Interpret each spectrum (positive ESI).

{"spectrumId": 1, "parentMz": 279.1211, "chargeState": "1+", "msms": [[111.0434, 83, "C6H7O2+"], [121.1003, 14, "C9H13+"], [139.0381, 100, "C7H7O3+"], [145.1002, 13, "C11H13+"], [149.0224, 26, "C8H5O3+"], [159.0796, 19, "C11H11O+"], [173.0951, 13, "C12H13O+"], [205.0845, 24, "C12H13O3+ (C3H6O2 lost)"], [219.0995, 15, "C13H15O3+ (C2H4O2 lost)"], [233.1152, 20, "C14H17O3+ (CH2O2 lost)"], [247.0952, 16, "C14H15O4+ (CH4O lost)"], [261.1112, 15, "C15H17O4+ (H2O lost)"], [261.1471, 18], [279.1205, 50, "C15H19O5+ precursor"]]}
Assignment: The ion is C15H19O5+. Confidence 0.99. It comes off at 5.4 min.

{"spectrumId": 2, "parentMz": 279.1573, "chargeState": "1+", "msms": [[107.0848, 13, "C8H11+"], [111.0434, 91, "C6H7O2+"], [139.0381, 100, "C7H7O3+"], [145.1004, 16, "C11H13+"], [149.0224, 29, "C8H5O3+"], [149.0951, 13, "C10H13O+"], [159.0796, 15, "C11H11O+"], [205.0847, 33, "C12H13O3+ (C4H10O lost)"], [219.1005, 13, "C13H15O3+ (C3H8O lost)"], [233.1151, 12, "C14H17O3+ (C2H6O lost)"], [243.1365, 15, "C16H19O2+ (2 H2O lost)"], [261.1109, 15], [261.1472, 23, "C16H21O3+ (H2O lost)"], [279.1573, 33, "C16H23O4+ precursor"]]}
Assignment: The ion is C16H23O4+. Confidence 1.00. It comes off at 5.4 min.

{"spectrumId": 3, "parentMz": 508.3238, "chargeState": "1+", "msms": [[81.0696, 2, "C6H9+"], [93.0694, 3, "C7H9+"], [110.0958, 55, "C7H12N+"], [416.3134, 4, "C26H42NO3+ (C2H4O4 lost)"], [434.3239, 11, "C26H44NO4+ (C2H2O3 lost)"], [472.3032, 15, "C28H42NO5+ (2 H2O lost)"], [490.3134, 53, "C28H44NO6+ (H2O lost)"], [508.3239, 100, "C28H46NO7+ precursor"]]}
Assignment: The ion is C28H46NO7+. Confidence 1.00. It comes off at 5.5 min.

{"spectrumId": 4, "parentMz": 233.0287, "chargeState": "1+", "msms": [[113.0591, 4, "C6H9O2+"], [131.0848, 4], [155.0151, 7, "C7H7O2S+ (C2H6OS lost)"], [159.1158, 12], [167.0148, 5, "C8H7O2S+ (CH6OS lost)"], [170.0386, 15, "C8H10O2S+•"], [173.0951, 5], [173.1314, 5], [199.9947, 18, "C8H8O2S2+•"], [201.0025, 30, "C8H9O2S2+ (CH4O lost)"], [202.9819, 9, "C7H7O3S2+ (C2H6 lost)"], [216.0262, 12, "C9H12O2S2+•"], [218.0054, 54, "C8H10O3S2+•"], [233.0286, 100, "C9H13O3S2+ precursor"]]}
Assignment: Likely formula C9H12O3S2 ([M+H]+, ion C9H13O3S2+). Confidence 0.93. It comes off at 5.5 min.

{"spectrumId": 5, "parentMz": 306.2409, "chargeState": "1+", "msms": [[81.0695, 7, "C6H9+"], [95.0849, 12, "C7H11+"], [102.0544, 7, "C4H8NO2+"], [107.0848, 6, "C8H11+"], [109.1005, 12, "C8H13+"], [121.1004, 5, "C9H13+"], [123.1162, 5, "C9H15+"], [163.1473, 11, "C12H19+"], [170.1164, 8, "C9H16NO2+"], [246.2214, 4], [264.2305, 5, "C17H30NO+ (C2H2O lost)"], [288.1233, 4], [288.1614, 4], [306.2409, 100, "C19H32NO2+ precursor"]]}
Assignment: The ion is C19H32NO2+. Confidence 0.99. It comes off at 5.5 min.

{"spectrumId": 6, "parentMz": 353.1575, "chargeState": "1+", "msms": [[145.1002, 24, "C11H13+"], [173.0950, 30, "C12H13O+"], [187.1103, 30, "C13H15O+"], [189.0897, 26, "C12H13O2+"], [229.1217, 34, "C15H17O2+"], [243.1366, 30, "C16H19O2+"], [261.1462, 28, "C16H21O3+ (C2H4O4 lost)"], [271.1314, 33, "C17H19O3+ (CH6O4 lost)"], [289.1412, 44, "C17H21O4+ (CH2O2 + H2O lost)"], [307.1516, 24, "C17H23O5+ (CH2O2 lost)"], [317.1365, 40, "C18H21O5+ (2 H2O lost)"], [335.1468, 55, "C18H23O6+ (H2O lost)"], [335.1825, 28], [353.1552, 100, "C18H25O7+ precursor"]]}
Assignment: Likely formula C18H24O7 ([M+H]+, ion C18H25O7+). Confidence 0.92. It comes off at 5.5 min.

{"spectrumId": 7, "parentMz": 207.1367, "chargeState": "1+", "msms": [[105.0693, 9, "C8H9+"], [107.0849, 7, "C8H11+"], [119.0849, 12, "C9H11+ (C4H8O2 lost)"], [133.1005, 8, "C10H13+ (C3H6O2 lost)"], [147.0796, 30, "C10H11O+ (C3H8O lost)"], [147.1161, 11, "C11H15+ (C2H4O2 lost)"], [149.0953, 59, "C10H13O+ (C3H6O lost)"], [161.0952, 18, "C11H13O+ (C2H6O lost)"], [161.1316, 9, "C12H17+ (CH2O2 lost)"], [165.1264, 8, "C11H17O+ (C2H2O lost)"], [171.1157, 8, "C13H15+ (2 H2O lost)"], [189.0899, 28], [189.1263, 33, "C13H17O+ (H2O lost)"], [207.1368, 100, "C13H19O2+ precursor"]]}
Assignment: The ion is C13H19O2+. Confidence 0.99. It comes off at 5.5 min.

{"spectrumId": 8, "parentMz": 379.1726, "chargeState": "1+", "msms": [[109.0639, 12, "C7H9O+"], [147.0800, 10, "C10H11O+"], [171.1155, 10, "C13H15+"], [173.0953, 11, "C12H13O+"], [213.1265, 10, "C15H17O+"], [255.1363, 11, "C17H19O2+"], [287.1630, 10, "C18H23O3+ (C2H4O4 lost)"], [297.1466, 15, "C19H21O3+ (CH6O4 lost)"], [315.1208, 15, "C18H19O5+ (C2H8O2 lost)"], [315.1574, 19, "C19H23O4+ (CH2O2 + H2O lost)"], [333.1686, 12], [343.1524, 19, "C20H23O5+ (2 H2O lost)"], [361.1625, 21, "C20H25O6+ (H2O lost)"], [379.1716, 100, "C20H27O7+ precursor"]]}
Assignment: Likely formula C20H26O7 ([M+H]+, ion C20H27O7+). Confidence 0.90. It comes off at 5.6 min.

{"spectrumId": 9, "parentMz": 292.1527, "chargeState": "1+", "msms": [[88.0751, 6, "C4H10NO+"], [100.0751, 6, "C5H10NO+"], [154.1216, 8, "C9H16NO+"], [156.1374, 8, "C9H18NO+"], [163.0982, 33, "C10H13NO+•"], [176.1057, 7, "C11H14NO+"], [218.1163, 40, "C13H16NO2+ (C3H6O2 lost)"], [222.1838, 6], [224.1994, 13], [249.1343, 14, "C14H19NO3+•"], [250.1424, 35, "C14H20NO3+ (C2H2O lost)"], [260.1267, 10, "C15H18NO3+ (CH4O lost)"], [274.1443, 7], [292.1527, 100, "C16H22NO4+ precursor"]]}
Assignment: Likely formula C16H21NO4 ([M+H]+, ion C16H22NO4+). Confidence 0.97. It comes off at 5.6 min.

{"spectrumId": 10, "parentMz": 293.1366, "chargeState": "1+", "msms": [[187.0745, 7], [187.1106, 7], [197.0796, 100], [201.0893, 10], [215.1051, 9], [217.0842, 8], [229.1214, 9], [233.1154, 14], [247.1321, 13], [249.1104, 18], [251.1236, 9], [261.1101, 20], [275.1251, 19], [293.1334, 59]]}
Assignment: Not annotated. It comes off at 5.6 min.

{"spectrumId": 11, "parentMz": 203.0802, "chargeState": "1+", "msms": [[157.0751, 10, "C10H9N2+ (CH2O2 lost)"], [159.0908, 36, "C10H11N2+ (CO2 lost)"], [175.0856, 100, "C10H11N2O+ (CO lost)"], [203.0806, 38, "C11H11N2O2+ precursor"]]}
Assignment: The ion is C11H11N2O2+. Confidence 1.00. It comes off at 5.6 min.

{"spectrumId": 12, "parentMz": 349.1623, "chargeState": "1+", "msms": [[161.0956, 13, "C11H13O+"], [197.1314, 13, "C15H17+"], [215.1054, 16, "C14H15O2+"], [229.1221, 16], [257.1524, 16, "C17H21O2+ (C2H4O4 lost)"], [267.1362, 14, "C18H19O2+ (CH6O4 lost)"], [271.1316, 14, "C17H19O3+ (C2H6O3 lost)"], [285.1468, 20, "C18H21O3+ (CH2O2 + H2O lost)"], [303.1201, 13, "C17H19O5+ (C2H6O lost)"], [303.1577, 24, "C18H23O4+ (CH2O2 lost)"], [313.1417, 21, "C19H21O4+ (2 H2O lost)"], [331.1523, 44, "C19H23O5+ (H2O lost)"], [331.1897, 14], [349.1617, 100, "C19H25O6+ precursor"]]}
Assignment: Likely formula C19H24O6 ([M+H]+, ion C19H25O6+). Confidence 0.85. It comes off at 5.7 min.

{"spectrumId": 13, "parentMz": 205.1212, "chargeState": "1+", "msms": [[105.0694, 5, "C8H9+"], [117.0692, 5, "C9H9+ (C4H8O2 lost)"], [119.0848, 6, "C9H11+ (C4H6O2 lost)"], [131.0847, 9, "C10H11+ (C3H6O2 lost)"], [145.0641, 6, "C10H9O+ (C3H8O lost)"], [145.1003, 15, "C11H13+ (C2H4O2 lost)"], [159.0796, 7, "C11H11O+ (C2H6O lost)"], [159.1159, 14, "C12H15+ (CH2O2 lost)"], [163.0747, 8, "C10H11O2+ (C3H6 lost)"], [163.1108, 7, "C11H15O+ (C2H2O lost)"], [177.0896, 5, "C11H13O2+ (C2H4 lost)"], [187.0740, 6], [187.1105, 13, "C13H15O+ (H2O lost)"], [205.1210, 100, "C13H17O2+ precursor"]]}
Assignment: The ion is C13H17O2+. Confidence 1.00. It comes off at 5.7 min.

{"spectrumId": 14, "parentMz": 388.2824, "chargeState": "1+", "msms": [[342.2773, 76, "C23H36NO+ (CH2O2 lost)"], [388.2825, 100, "C24H38NO3+ precursor"]]}
Assignment: The ion is C24H38NO3+. Confidence 1.00. It comes off at 5.7 min.

{"spectrumId": 15, "parentMz": 376.2094, "chargeState": "1+", "msms": [[85.0644, 100, "C5H9O+"], [256.1316, 5, "C16H18NO2+"], [274.1422, 26, "C16H20NO3+"], [340.1891, 9, "C21H26NO3+ (2 H2O lost)"], [358.1994, 37, "C21H28NO4+ (H2O lost)"], [376.2090, 14, "C21H30NO5+ precursor"]]}
Assignment: The ion is C21H30NO5+. Confidence 0.99. It comes off at 5.7 min.

{"spectrumId": 16, "parentMz": 308.2564, "chargeState": "1+", "msms": [[86.0596, 7, "C4H8NO+"], [87.0436, 15, "C4H7O2+"], [98.0595, 15, "C5H8NO+"], [102.0543, 11, "C4H8NO2+"], [104.0699, 66, "C4H10NO2+"], [116.0699, 43, "C5H10NO2+"], [152.1060, 6, "C9H14NO+"], [166.1580, 6, "C11H20N+"], [170.1165, 48, "C9H16NO2+"], [172.1321, 43, "C9H18NO2+"], [184.1321, 23, "C10H18NO2+"], [238.1788, 38, "C14H24NO2+ (C5H10 lost)"], [240.1944, 93, "C14H26NO2+ (C5H8 lost)"], [308.2566, 100, "C19H34NO2+ precursor"]]}
Assignment: The ion is C19H34NO2+. Confidence 1.00. It comes off at 5.8 min.

{"spectrumId": 17, "parentMz": 365.1573, "chargeState": "1+", "msms": [[107.0850, 22, "C8H11+"], [109.0643, 20, "C7H9O+"], [121.1006, 24, "C9H13+"], [241.1205, 19, "C16H17O2+"], [255.1373, 21, "C17H19O2+"], [259.1314, 24, "C16H19O3+"], [287.1264, 26, "C17H19O4+ (C2H6O3 lost)"], [301.1417, 41, "C18H21O4+ (CH2O2 + H2O lost)"], [319.1521, 30, "C18H23O5+ (CH2O2 lost)"], [329.1367, 32, "C19H21O5+ (2 H2O lost)"], [329.1741, 24], [347.1464, 49, "C19H23O6+ (H2O lost)"], [347.1843, 31], [365.1559, 100, "C19H25O7+ precursor"]]}
Assignment: Likely formula C19H24O7 ([M+H]+, ion C19H25O7+). Confidence 0.86. It comes off at 5.8 min.

{"spectrumId": 18, "parentMz": 337.1622, "chargeState": "1+", "msms": [[109.0642, 23, "C7H9O+"], [145.1004, 21, "C11H13+"], [149.0225, 26, "C8H5O3+"], [159.1162, 21, "C12H15+"], [213.1259, 19, "C15H17O+"], [217.1211, 22, "C14H17O2+"], [231.1366, 18, "C15H19O2+"], [245.1520, 25, "C16H21O2+ (C2H4O4 lost)"], [273.1468, 36, "C17H21O3+ (CH2O2 + H2O lost)"], [291.1578, 25, "C17H23O4+ (CH2O2 lost)"], [301.1417, 29, "C18H21O4+ (2 H2O lost)"], [319.1159, 19], [319.1525, 49, "C18H23O5+ (H2O lost)"], [337.1615, 100, "C18H25O6+ precursor"]]}
Assignment: Likely formula C18H24O6 ([M+H]+, ion C18H25O6+). Confidence 0.91. It comes off at 5.8 min.

{"spectrumId": 19, "parentMz": 426.2378, "chargeState": "1+", "msms": [[408.2278, 100, "C24H35KNO2+ (H2O lost)"], [426.2382, 14, "C24H37KNO3+ precursor"]]}
Assignment: The ion is C24H37KNO3+. Another ion of the same compound would help confirm this. Confidence 0.91. It comes off at 5.8 min.

{"spectrumId": 20, "parentMz": 293.1365, "chargeState": "1+", "msms": [[101.0592, 29, "C5H9O2+"], [111.0434, 55, "C6H7O2+"], [121.1004, 16, "C9H13+"], [125.0591, 26, "C7H9O2+"], [153.0538, 55, "C8H9O3+"], [159.0795, 15, "C11H11O+"], [187.1107, 19, "C13H15O+"], [201.0900, 18, "C13H13O2+ (C3H8O3 lost)"], [229.1211, 17, "C15H17O2+ (CH2O2 + H2O lost)"], [233.1156, 16, "C14H17O3+ (C2H4O2 lost)"], [247.1311, 19, "C15H19O3+ (CH2O2 lost)"], [275.1266, 26, "C16H19O4+ (H2O lost)"], [275.1628, 25], [293.1355, 100, "C16H21O5+ precursor"]]}
Assignment: The ion is C16H21O5+. Confidence 0.98. It comes off at 5.8 min.

{"spectrumId": 21, "parentMz": 197.1160, "chargeState": "1+", "msms": [[93.0694, 14, "C7H9+"], [95.0850, 17, "C7H11+"], [105.0693, 30, "C8H9+ (C3H8O3 lost)"], [109.0641, 16, "C7H9O+ (C4H8O2 lost)"], [109.1006, 16, "C8H13+ (C3H4O3 lost)"], [119.0848, 38, "C9H11+ (C2H6O3 lost)"], [123.0797, 25, "C8H11O+ (C3H6O2 lost)"], [133.1004, 14, "C10H13+ (CH2O2 + H2O lost)"], [137.0589, 35, "C8H9O2+ (C3H8O lost)"], [137.0953, 100, "C9H13O+ (C2H4O2 lost)"], [147.0795, 22, "C10H11O+ (CH6O2 lost)"], [165.0901, 33, "C10H13O2+ (CH4O lost)"], [179.1056, 38, "C11H15O2+ (H2O lost)"], [197.1159, 57, "C11H17O3+ precursor"]]}
Assignment: The ion is C11H17O3+. Confidence 1.00. It comes off at 5.8 min.

{"spectrumId": 22, "parentMz": 268.1528, "chargeState": "1+", "msms": [[147.0796, 5, "C10H11O+"], [152.0697, 12, "C8H10NO2+"], [176.1058, 6, "C11H14NO+ (C3H8O3 lost)"], [190.1214, 22, "C12H16NO+ (C2H6O3 lost)"], [200.1056, 5, "C13H14NO+ (CH8O3 lost)"], [218.1163, 7, "C13H16NO2+ (CH6O2 lost)"], [236.1268, 4, "C13H18NO3+ (CH4O lost)"], [250.1423, 100, "C14H20NO3+ (H2O lost)"], [268.1527, 29, "C14H22NO4+ precursor"]]}
Assignment: The ion is C14H22NO4+. Confidence 1.00. It comes off at 5.8 min.

{"spectrumId": 23, "parentMz": 256.1529, "chargeState": "1+", "msms": [[85.0280, 27, "C4H5O2+"], [95.0849, 17, "C7H11+"], [97.0642, 14, "C6H9O+"], [107.0849, 14, "C8H11+"], [125.0953, 46, "C8H13O+"], [137.0953, 41, "C9H13O+"], [139.0745, 24, "C8H11O2+"], [161.0951, 16, "C11H13O+ (C2H9NO3 lost)"], [163.0743, 16, "C10H11O2+ (C3H11NO2 lost)"], [179.1056, 30, "C11H15O2+ (C2H7NO2 lost)"], [197.1160, 22, "C11H17O3+ (C2H5NO lost)"], [203.1053, 13, "C13H15O2+ (2 H2O + NH3 lost)"], [221.1160, 50, "C13H17O3+ (H2O + NH3 lost)"], [239.1264, 100, "C13H19O4+ (NH3 lost)"]]}
Assignment: The ion is C13H22NO4+. Confidence 1.00. It comes off at 5.9 min.

{"spectrumId": 24, "parentMz": 426.2460, "chargeState": "1+", "msms": [[79.0539, 11, "C6H7+"], [94.0646, 13, "C6H8N+"], [95.0486, 10, "C6H7O+"], [96.0802, 100, "C6H10N+"], [97.0643, 13, "C6H9O+"], [114.0542, 7, "C5H8NO2+"], [114.0907, 15, "C6H12NO+"], [184.0959, 15, "C9H14NO3+"], [189.1264, 7, "C13H17O+"], [231.1368, 12, "C15H19O2+"], [249.1471, 9, "C15H21O3+"], [277.1420, 11, "C16H21O4+"], [408.2348, 70, "C22H34NO6+ (H2O lost)"], [426.2479, 40, "C22H36NO7+ precursor"]]}
Assignment: The ion is C22H36NO7+. Confidence 0.93. It comes off at 5.9 min.

{"spectrumId": 25, "parentMz": 196.1319, "chargeState": "1+", "msms": [[113.9630, 24], [131.9735, 16], [150.0903, 10, "C9H12NO+ (C2H6O lost)"], [178.1216, 100, "C11H16NO+ (H2O lost)"], [196.1320, 85, "C11H18NO2+ precursor"]]}
Assignment: The ion is C11H18NO2+. Confidence 1.00. It comes off at 5.9 min.

{"spectrumId": 26, "parentMz": 305.1728, "chargeState": "1+", "msms": [[107.0848, 10, "C8H11+"], [135.0797, 14, "C9H11O+"], [137.0588, 30, "C8H9O2+"], [163.0744, 12, "C10H11O2+"], [169.1212, 22, "C10H17O2+"], [187.1102, 12, "C13H15O+"], [203.1056, 12, "C13H15O2+"], [205.1211, 10, "C13H17O2+"], [245.1521, 12, "C16H21O2+ (C2H4O2 lost)"], [247.1315, 37, "C15H19O3+ (C3H6O lost)"], [263.1627, 12, "C16H23O3+ (C2H2O lost)"], [287.1274, 9], [287.1627, 29, "C18H23O3+ (H2O lost)"], [305.1728, 100, "C18H25O4+ precursor"]]}
Assignment: The ion is C18H25O4+. Confidence 0.98. It comes off at 5.9 min.

{"spectrumId": 27, "parentMz": 221.1159, "chargeState": "1+", "msms": [[97.0642, 66, "C6H9O+"], [105.0692, 12, "C8H9+"], [119.0849, 17, "C9H11+"], [133.1004, 22, "C10H13+ (C3H4O3 lost)"], [137.0952, 14, "C9H13O+ (C4H4O2 lost)"], [147.0797, 15, "C10H11O+ (C3H6O2 lost)"], [161.0589, 11, "C10H9O2+ (C3H8O lost)"], [161.0951, 28, "C11H13O+ (C2H4O2 lost)"], [163.0745, 12, "C10H11O2+ (C3H6O lost)"], [175.1108, 25, "C12H15O+ (CH2O2 lost)"], [179.1054, 12, "C11H15O2+ (C2H2O lost)"], [193.1211, 100, "C12H17O2+ (CO lost)"], [203.1053, 18, "C13H15O2+ (H2O lost)"], [221.1154, 57, "C13H17O3+ precursor"]]}
Assignment: The ion is C13H17O3+. Confidence 1.00. Possibly an in-source product of scan 23. It comes off at 5.9 min.

{"spectrumId": 28, "parentMz": 522.3393, "chargeState": "1+", "msms": [[81.0695, 2, "C6H9+"], [93.0693, 3, "C7H9+"], [110.0958, 46, "C7H12N+"], [416.3141, 6, "C26H42NO3+"], [434.3237, 14, "C26H44NO4+ (C3H4O3 lost)"], [486.3181, 3, "C29H44NO5+ (2 H2O lost)"], [504.3290, 16, "C29H46NO6+ (H2O lost)"], [522.3396, 100, "C29H48NO7+ precursor"]]}
Assignment: The ion is C29H48NO7+. Confidence 0.99. It comes off at 5.9 min.

{"spectrumId": 29, "parentMz": 330.1892, "chargeState": "1+", "msms": [[89.0592, 11, "C4H9O2+"], [133.0851, 17, "C6H13O3+"], [135.0796, 12, "C9H11O+"], [161.0953, 4, "C11H13O+"], [267.1577, 100, "C15H23O4+ (CH5NO2 lost)"]]}
Assignment: Likely formula C16H24O6 ([M+NH4]+, ion C16H28NO6+). Confidence 0.98. It comes off at 5.9 min.

{"spectrumId": 30, "parentMz": 267.1574, "chargeState": "1+", "msms": [[89.0592, 79], [105.0693, 21, "C8H9+"], [119.0847, 17, "C9H11+"], [133.0852, 52], [133.1002, 23, "C10H13+"], [135.0796, 100, "C9H11O+"], [161.0952, 42, "C11H13O+"], [189.0900, 18, "C12H13O2+ (C3H10O2 lost)"], [207.1012, 20], [221.1161, 19, "C13H17O3+ (C2H6O lost)"], [231.1374, 18, "C15H19O2+ (2 H2O lost)"], [249.1105, 23], [249.1471, 34, "C15H21O3+ (H2O lost)"], [267.1575, 64, "C15H23O4+ precursor"]]}
Assignment: The ion is C15H23O4+. Confidence 0.99. May be an in-source fragment of scan 29. It comes off at 5.9 min.

{"spectrumId": 31, "parentMz": 237.1471, "chargeState": "1+", "msms": [[85.0280, 3, "C4H5O2+"], [119.0848, 4, "C9H11+"], [133.1003, 4, "C10H13+"], [135.0796, 6, "C9H11O+"], [137.0589, 4, "C8H9O2+"], [159.1160, 13, "C12H15+ (C2H6O3 lost)"], [161.0952, 7, "C11H13O+ (C3H8O2 lost)"], [163.0744, 9, "C10H11O2+ (C4H10O lost)"], [177.1262, 9, "C12H17O+ (C2H4O2 lost)"], [181.0849, 7, "C10H13O3+ (C4H8 lost)"], [191.1054, 4, "C12H15O2+ (C2H6O lost)"], [201.1261, 5, "C14H17O+ (2 H2O lost)"], [219.1369, 20, "C14H19O2+ (H2O lost)"], [237.1472, 100, "C14H21O3+ precursor"]]}
Assignment: Likely formula C14H20O3 ([M+H]+, ion C14H21O3+). Confidence 0.90. It comes off at 5.9 min.

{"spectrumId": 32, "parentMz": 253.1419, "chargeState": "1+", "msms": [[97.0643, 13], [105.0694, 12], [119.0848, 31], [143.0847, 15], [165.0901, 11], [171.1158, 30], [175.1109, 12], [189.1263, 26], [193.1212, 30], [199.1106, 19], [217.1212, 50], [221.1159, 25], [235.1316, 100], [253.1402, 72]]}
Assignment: Not annotated. It comes off at 6.0 min.

{"spectrumId": 33, "parentMz": 235.1315, "chargeState": "1+", "msms": [[105.0694, 18, "C8H9+"], [119.0849, 26, "C9H11+"], [133.1004, 17, "C10H13+"], [143.0846, 14, "C11H11+ (C3H8O3 lost)"], [147.0795, 15, "C10H11O+ (C4H8O2 lost)"], [161.0952, 18, "C11H13O+ (C3H6O2 lost)"], [171.1159, 26, "C13H15+ (CH2O2 + H2O lost)"], [175.0742, 15, "C11H11O2+ (C3H8O lost)"], [175.1108, 23, "C12H15O+ (C2H4O2 lost)"], [179.1055, 19], [189.1263, 34, "C13H17O+ (CH2O2 lost)"], [199.1105, 16, "C14H15O+ (2 H2O lost)"], [217.1212, 60, "C14H17O2+ (H2O lost)"], [235.1313, 100, "C14H19O3+ precursor"]]}
Assignment: Level 3: related to the [M+H]+ ion of Damsin, C=C1C(=O)OC2C1CCC(C)C1CCC(=O)C12C, with -CH2 (-14.0157 Da). Likely C14H18O3, observed as [M+H]+. Suggests one CH2 fewer (demethylated form or lower homolog). The link is tentative. Possibly an in-source product of scan 32. It comes off at 6.0 min.

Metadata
Source given for the study: environmental samples
Instrument: Q Exactive
Sample: bloom: 3; material: seawater dissolved organic matter; setting: BEAST 2018 mesocosm experiment; extract: PPL solid-phase extraction
Project: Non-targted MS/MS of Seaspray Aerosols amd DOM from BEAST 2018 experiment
